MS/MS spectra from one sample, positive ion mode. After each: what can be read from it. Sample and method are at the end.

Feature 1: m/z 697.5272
w, up to 5% at m/z 146.9811 [C2H5NaO4P+],515.4607.
m, 5 to 25% at m/z 86.0964 [C5H12N+],514.4581,639.4526.
s, 25 to 60% at m/z 638.4506 [C34H66NNaO6P+ (loss of C3H9N)].
vs, over 60% at m/z 697.5250 [C37H75N2NaO6P+ precursor].
-> Lipid SM 32:1;O2 (C37H75N2O6P, [M+Na]+); chains and positions are not fixed. tR 59.9 min.

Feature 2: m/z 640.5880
w, up to 5% at m/z 103.0187,288.9261,640.5919 [C39H78NO5+ precursor].
m, 5 to 25% at m/z 46.0658 [C2H8N+],184.0687,342.3039,606.5494.
vs, over 60% at m/z 339.2878 [C21H39O3+],341.3043 [C21H41O3+],605.5508 [C39H73O4+ (loss of H2O + NH3)].
-> diacylglycerol; DG 18:0_18:1; C39H74O5; [M+NH4]+. Double-bond positions are not determined. tR 65.5 min.

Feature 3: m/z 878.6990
w, up to 5% at m/z 86.0948,87.0988,312.1656,423.1569,810.5830,811.5941,844.6907.
m, 5 to 25% at m/z 60.0810 [C3H10N+].
vs, over 60% at m/z 184.0727 [C5H15NO4P+],878.6974 [C52H97NO7P+ precursor].
-> Lipid: PC O-44:5 (C52H96NO7P, [M+H]+). tR 66.7 min.

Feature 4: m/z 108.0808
w, up to 5% at m/z 46.0365,52.0308,53.0378 [C4H5+ (loss of C3H5N)],92.0489 [C6H6N+ (loss of CH4)],93.0583.
m, 5 to 25% at m/z 41.0384 [C3H5+ (loss of C4H5N)],65.0389 [C5H5+ (loss of C2H5N)],67.0541 [C5H7+ (loss of C2H3N)],80.0505.
vs, over 60% at m/z 108.0804 [C7H10N+ precursor].
-> Composition C7H10N+; not identified further. Class: Pyridines and derivatives. tR 59.5 min.

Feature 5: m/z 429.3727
m, 5 to 25% at m/z 57.0702 [C4H9+],71.0856 [C5H11+],85.1012 [C6H13+],163.1111 [C11H15O+],177.0902 [C11H13O2+],191.1058 [C12H15O2+],205.1215 [C13H17O2+],219.1369 [C14H19O2+].
vs, over 60% at m/z 165.0906 [C10H13O2+],429.3719 [C29H49O2+ precursor].
-> Composition C29H49O2+; not identified further. Class: Prenol lipids. tR 59.9 min.

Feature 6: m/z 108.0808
w, up to 5% at m/z 42.0338 [C2H4N+ (loss of C5H6)],91.0525,92.0480.
m, 5 to 25% at m/z 65.0382 [C5H5+ (loss of C2H5N)],79.0535 [C6H7+ (loss of CH3N)],80.0491 [C5H6N+ (loss of C2H4)],93.0588.
s, 25 to 60% at m/z 41.0389 [C3H5+ (loss of C4H5N)],67.0548 [C5H7+ (loss of C2H3N)].
vs, over 60% at m/z 108.0805 [C7H10N+ precursor].
-> Neutral formula C7H9N ([M+H]+); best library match 2,6-Dimethylpyridine, SMILES Cc1cccc(C)n1. Regioisomers cannot be ruled out by MS2. (Pyridines and derivatives). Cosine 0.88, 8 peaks. tR 64.1 min.

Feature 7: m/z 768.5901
w, up to 5% at m/z 44.0498,86.0964,104.1073,185.0757,341.3047.
m, 5 to 25% at m/z 628.5366.
s, 25 to 60% at m/z 627.5330 [C41H71O4+].
vs, over 60% at m/z 184.0731 [C5H15NO4P+],768.5892 [C44H83NO7P+ precursor].
-> [M+H]+ of PC O-36:4, C44H82NO7P (rule-based lipid annotation). Sum composition; the individual chains are not resolved. tR 62.3 min.

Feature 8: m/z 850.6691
w, up to 5% at m/z 73.0484,666.6017,667.6191,723.4798,758.7996.
m, 5 to 25% at m/z 86.0963 [C5H12N+],782.5643,791.6093.
s, 25 to 60% at m/z 184.0719 [C5H15NO4P+].
vs, over 60% at m/z 850.6741 [C50H93NO7P+ precursor].
-> Level 3: PC O-42:5 | C50H92NO7P | [M+H]+. Sum composition; the individual chains are not resolved. tR 64.9 min.

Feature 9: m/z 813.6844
w, up to 5% at m/z 185.0762.
s, 25 to 60% at m/z 813.6825 [C47H94N2O6P+ precursor].
vs, over 60% at m/z 184.0726 [C5H15NO4P+].
-> Ion C47H94N2O6P+, likely [M+H]+ of C47H93N2O6P; structure open. Class: Sphingolipids. tR 65.0 min.

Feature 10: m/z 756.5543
w, up to 5% at m/z 86.0965,185.0755.
vs, over 60% at m/z 184.0730 [C5H15NO4P+],756.5532 [C42H79NO8P+ precursor].
-> Ion C42H79NO8P+, likely [M+H]+ of C42H78NO8P; structure open. Class: Glycerophospholipids. tR 61.1 min.

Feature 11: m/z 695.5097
w, up to 5% at m/z 86.0966 [C5H12N+],146.9800,263.1978 [C15H28NaO2+],311.2980,351.4138,381.2342.
m, 5 to 25% at m/z 512.4435,637.4427.
s, 25 to 60% at m/z 636.4323 [C34H64NNaO6P+ (loss of C3H9N)].
vs, over 60% at m/z 695.5087 [C37H73N2NaO6P+ precursor].
-> Ion C37H73N2NaO6P+, likely [M+Na]+ of C37H73N2O6P; structure open. Class: Sphingolipids. tR 59.0 min.

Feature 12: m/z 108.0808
w, up to 5% at m/z 66.0480,80.0502 [C5H6N+ (loss of C2H4)],81.0556,93.0580 [C6H7N+•],106.0639.
m, 5 to 25% at m/z 41.0392 [C3H5+ (loss of C4H5N)],65.0383 [C5H5+ (loss of C2H5N)],67.0541 [C5H7+ (loss of C2H3N)],92.0497 [C6H6N+ (loss of CH4)].
vs, over 60% at m/z 108.0807 [C7H10N+ precursor].
-> 2,6-Dimethylpyridine, C7H9N, [M+H]+, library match (level 2). SMILES Cc1cccc(C)n1 Isomers are not excluded. Compound class: Pyridines and derivatives. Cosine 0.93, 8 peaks. tR 65.4 min.

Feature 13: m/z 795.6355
w, up to 5% at m/z 86.0958 [C5H12N+],146.9805,184.0705,613.5716,737.5610.
m, 5 to 25% at m/z 612.5675,736.5615 [C41H80NNaO6P+ (loss of C3H9N)].
vs, over 60% at m/z 795.6330 [C44H89N2NaO6P+ precursor].
-> Ion C44H89N2NaO6P+, likely [M+Na]+ of C44H89N2O6P; structure open. Class: Sphingolipids. tR 63.7 min.

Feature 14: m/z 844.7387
m, 5 to 25% at m/z 123.1175 [C9H15+],245.2248 [C18H29+],263.2401,548.4722,600.5049.
s, 25 to 60% at m/z 573.4847 [C37H65O4+],599.4991 [C39H67O4+],827.7083 [C53H95O6+ (loss of NH3)],844.7302 [C53H98NO6+ precursor].
vs, over 60% at m/z 547.4706 [C35H63O4+].
-> [M+NH4]+ of TG 50:4, C53H94O6 (rule-based lipid annotation). Sum composition; the individual chains are not resolved. tR 86.9 min.

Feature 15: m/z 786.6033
w, up to 5% at m/z 86.0962,124.9999,185.0753.
vs, over 60% at m/z 184.0728 [C5H15NO4P+],786.6009 [C44H85NO8P+ precursor].
-> Composition C44H85NO8P+; not identified further. Class: Glycerophospholipids. tR 62.6 min.

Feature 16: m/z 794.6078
w, up to 5% at m/z 86.0960,185.0758,653.5496.
vs, over 60% at m/z 184.0726 [C5H15NO4P+],794.6062 [C46H85NO7P+ precursor].
-> Ion C46H85NO7P+, likely [M+H]+ of C46H84NO7P; structure open. Class: Glycerophospholipids. tR 62.5 min.

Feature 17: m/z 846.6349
w, up to 5% at m/z 57.0697 [C4H9+],71.0865,86.0970 [C5H12N+],87.0999,146.9798,663.5663,788.5627,835.6559.
m, 5 to 25% at m/z 787.5564 [C45H81NaO7P+ (loss of C3H9N)].
vs, over 60% at m/z 846.6326 [C48H90NNaO7P+ precursor].
-> Ion C48H90NNaO7P+, likely [M+Na]+ of C48H90NO7P; structure open. Class: Glycerophospholipids. tR 64.7 min.

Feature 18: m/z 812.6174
w, up to 5% at m/z 60.0801,86.0967,124.9998,185.0761,808.5831.
vs, over 60% at m/z 184.0725 [C5H15NO4P+],812.6141 [C46H87NO8P+ precursor].
-> [M+H]+ of PC 38:3, C46H86NO8P (rule-based lipid annotation). Only the total of carbons and double bonds is known. tR 62.9 min.

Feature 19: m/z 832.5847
w, up to 5% at m/z 146.9816,185.0780,649.5045,772.4910,773.4973,780.5515.
vs, over 60% at m/z 184.0730 [C5H15NO4P+],832.5816 [C48H83NO8P+ precursor].
-> Level 3: PC 40:7 | C48H82NO8P | [M+H]+. Only the total of carbons and double bonds is known. tR 61.8 min.

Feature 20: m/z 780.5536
w, up to 5% at m/z 86.0961,97.1002,185.0787,374.0945,725.5374,726.5605,761.4654.
m, 5 to 25% at m/z 118.1227 [C6H16NO+].
vs, over 60% at m/z 184.0728 [C5H15NO4P+],780.5533 [C44H79NO8P+ precursor].
-> phosphatidylcholine; PC 36:5; C44H78NO8P; [M+H]+. Only the total of carbons and double bonds is known. tR 60.9 min.

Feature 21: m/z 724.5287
w, up to 5% at m/z 203.1774,269.2249 [C20H29+],279.2681.
m, 5 to 25% at m/z 44.0499 [C2H6N+],362.2745,484.2809 [C25H43NO6P+],583.5070 [C39H67O3+],724.5247 [C41H75NO7P+ precursor].
s, 25 to 60% at m/z 364.2592 [C18H39NO4P+].
vs, over 60% at m/z 361.2728 [C23H37O3+].
-> Ion C41H75NO7P+, likely [M+H]+ of C41H74NO7P; structure open. Class: Glycerophospholipids. tR 61.9 min.

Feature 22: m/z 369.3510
m, 5 to 25% at m/z 107.0850 [C8H11+],109.1005 [C8H13+].
s, 25 to 60% at m/z 69.0693 [C5H9+],95.0853 [C7H11+],135.1160 [C10H15+],149.1313 [C11H17+],163.1476 [C12H19+].
vs, over 60% at m/z 147.1161 [C11H15+],161.1313 [C12H17+],369.3504 [C27H45+ precursor].
-> Composition C27H45+; not identified further. tR 72.4 min.

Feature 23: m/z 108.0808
w, up to 5% at m/z 42.0337 [C2H4N+ (loss of C5H6)],45.0341,55.0426.
m, 5 to 25% at m/z 41.0383 [C3H5+ (loss of C4H5N)],65.0384 [C5H5+ (loss of C2H5N)],67.0547 [C5H7+ (loss of C2H3N)],80.0497 [C5H6N+ (loss of C2H4)],92.0506,93.0568.
vs, over 60% at m/z 108.0803 [C7H10N+ precursor].
-> Composition C7H10N+; not identified further. Class: Pyridines and derivatives. tR 58.7 min.

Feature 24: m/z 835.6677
w, up to 5% at m/z 86.0957 [C5H12N+],184.0721,777.5918.
m, 5 to 25% at m/z 652.5981,776.5928 [C44H84NNaO6P+ (loss of C3H9N)].
vs, over 60% at m/z 835.6658 [C47H93N2NaO6P+ precursor].
-> Lipid SM 42:2;O2 (C47H93N2O6P, [M+Na]+); chains and positions are not fixed. tR 64.4 min.

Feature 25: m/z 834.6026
w, up to 5% at m/z 86.0960,124.9994,185.0753,651.5211,775.5120.
vs, over 60% at m/z 184.0725 [C5H15NO4P+],834.5994 [C48H85NO8P+ precursor].
-> [M+H]+ of PC 40:6, C48H84NO8P (rule-based lipid annotation). Sum composition; the individual chains are not resolved. tR 62.5 min.

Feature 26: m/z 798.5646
w, up to 5% at m/z 798.5583 [C44H81NO9P+ precursor].
m, 5 to 25% at m/z 781.5544.
vs, over 60% at m/z 184.0724 [C5H15NO4P+],780.5527 [C44H79NO8P+ (loss of H2O)].
-> Lipid PC 36:4;O (C44H80NO9P, [M+H]+); chains and positions are not fixed. tR 59.1 min.

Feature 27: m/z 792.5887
w, up to 5% at m/z 86.0954,164.0079,185.0729,651.5298,732.5032,733.5055,749.5032,790.5644.
vs, over 60% at m/z 184.0727 [C5H15NO4P+],792.5850 [C46H83NO7P+ precursor].
-> ether phosphatidylcholine; PC O-38:6; C46H82NO7P; [M+H]+. Only the total of carbons and double bonds is known. tR 62.3 min.

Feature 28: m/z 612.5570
w, up to 5% at m/z 81.0702,83.0845,85.1006,97.1016,340.2917.
m, 5 to 25% at m/z 314.2746,578.5198.
s, 25 to 60% at m/z 313.2720 [C19H37O3+].
vs, over 60% at m/z 339.2880 [C21H39O3+],577.5167 [C37H69O4+ (loss of H2O + NH3)].
-> DG 16:0_18:1, C37H70O5, [M+NH4]+; diacylglycerol by its class-specific fragments. tR 63.9 min.

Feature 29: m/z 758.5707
w, up to 5% at m/z 86.0964,185.0761.
vs, over 60% at m/z 184.0731 [C5H15NO4P+],758.5704 [C42H81NO8P+ precursor].
-> Lipid PC 34:2 (C42H80NO8P, [M+H]+); chains and positions are not fixed. tR 61.7 min.

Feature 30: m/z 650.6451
w, up to 5% at m/z 109.1017,252.2680 [C17H34N+],253.2729,602.6176.
m, 5 to 25% at m/z 265.2672,282.2768,614.6240 [C42H80NO+ (loss of 2 H2O)],633.6346.
vs, over 60% at m/z 264.2675 [C18H34N+],632.6329 [C42H82NO2+ (loss of H2O)].
-> Level 3: Cer 18:1;O2/24:0 | C42H83NO3 | [M+H]+. tR 66.5 min.

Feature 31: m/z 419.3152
m, 5 to 25% at m/z 41.0394 [C3H5+],43.0541 [C3H7+],47.0684,57.0701 [C4H9+],80.9469,149.0219,281.8339,327.2238.
s, 25 to 60% at m/z 85.1003 [C6H13+].
vs, over 60% at m/z 71.0857 [C5H11+].
-> Ion C26H43O4+, likely [M+H]+ of C26H42O4; structure open. Class: Benzene and substituted derivatives. tR 84.0 min.
Chance of each structure for C26H42O4 [M+H]+: Bis(3,5,5-trimethylhexyl) phthalate, CC(CCOC(=O)c1ccccc1C(=O)OCCC(C)CC(C)(C)C)CC(C)(C)C: 0.21 | Diisononyl phthalate, CC(C)CCCCCCOC(=O)c1ccccc1C(=O)OCCCCCCC(C)C: 0.07 | bis(4,6-dimethylheptyl) benzene-1,2-dicarboxylate, CC(C)CC(C)CCCOC(=O)c1ccccc1C(=O)OCCCC(C)CC(C)C: 0.04 | not listed: 0.68

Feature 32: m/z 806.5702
w, up to 5% at m/z 86.0968,185.0753.
vs, over 60% at m/z 184.0730 [C5H15NO4P+],806.5687 [C46H81NO8P+ precursor].
-> Lipid PC 38:6 (C46H80NO8P, [M+H]+); chains and positions are not fixed. tR 61.3 min.

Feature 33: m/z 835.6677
w, up to 5% at m/z 86.0968 [C5H12N+],146.9808,777.5934.
m, 5 to 25% at m/z 652.5992,776.5909 [C44H84NNaO6P+ (loss of C3H9N)].
vs, over 60% at m/z 835.6654 [C47H93N2NaO6P+ precursor].
-> Lipid SM 42:2;O2 (C47H93N2O6P, [M+Na]+); chains and positions are not fixed. tR 64.9 min.

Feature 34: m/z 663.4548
w, up to 5% at m/z 107.0866,383.1348,439.2012 [C26H32O4P+],634.3767.
m, 5 to 25% at m/z 552.3278,608.3961 [C38H57O4P+•].
s, 25 to 60% at m/z 495.2652 [C30H40O4P+],551.3276 [C34H48O4P+].
vs, over 60% at m/z 607.3878 [C38H56O4P+ (loss of C4H8)],663.4531 [C42H64O4P+ precursor].
-> C42H63O4P, [M+H]+: Tris(2,4-di-tert-butylphenyl)phosphate or an isomer (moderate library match). CC(C)(C)c1ccc(OP(=O)(Oc2ccc(C(C)(C)C)cc2C(C)(C)C)Oc2ccc(C(C)(C)C)cc2C(C)(C)C)c(C(C)(C)C)c1. Compound class: Organic acids and derivatives / Organic phosphoric acids and derivatives. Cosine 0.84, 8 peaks. tR 62.8 min.

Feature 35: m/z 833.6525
w, up to 5% at m/z 86.0964 [C5H12N+],146.9806,650.5839,775.5793.
m, 5 to 25% at m/z 774.5760 [C44H82NNaO6P+ (loss of C3H9N)].
vs, over 60% at m/z 833.6510 [C47H91N2NaO6P+ precursor].
-> Ion C47H91N2NaO6P+, likely [M+Na]+ of C47H91N2O6P; structure open. Class: Sphingolipids. tR 63.6 min.

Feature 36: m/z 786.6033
w, up to 5% at m/z 86.0953,104.1041,727.5146.
m, 5 to 25% at m/z 185.0749.
s, 25 to 60% at m/z 786.5970 [C44H85NO8P+ precursor].
vs, over 60% at m/z 184.0721 [C5H15NO4P+].
-> Lipid: PC 36:2 (C44H84NO8P, [M+H]+). tR 63.3 min.

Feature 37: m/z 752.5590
w, up to 5% at m/z 44.0503 [C2H6N+],484.2840 [C25H43NO6P+],612.5405.
m, 5 to 25% at m/z 307.2981 [C21H39O+],362.2749,393.2953,611.5381 [C41H71O3+],752.5585 [C43H79NO7P+ precursor].
s, 25 to 60% at m/z 392.2910 [C20H43NO4P+].
vs, over 60% at m/z 361.2723 [C23H37O3+].
-> Lipid PE O-38:5 (C43H78NO7P, [M+H]+); chains and positions are not fixed. tR 62.7 min.

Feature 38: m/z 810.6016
w, up to 5% at m/z 86.0967,125.0000,185.0752,790.5692.
vs, over 60% at m/z 184.0728 [C5H15NO4P+],810.5999 [C46H85NO8P+ precursor].
-> PC 38:4, C46H84NO8P, [M+H]+; phosphatidylcholine by its class-specific fragments. tR 62.3 min.

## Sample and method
Organism: Homo sapiens
Acquired on: 6545 Q-TOF LC/MS
Project: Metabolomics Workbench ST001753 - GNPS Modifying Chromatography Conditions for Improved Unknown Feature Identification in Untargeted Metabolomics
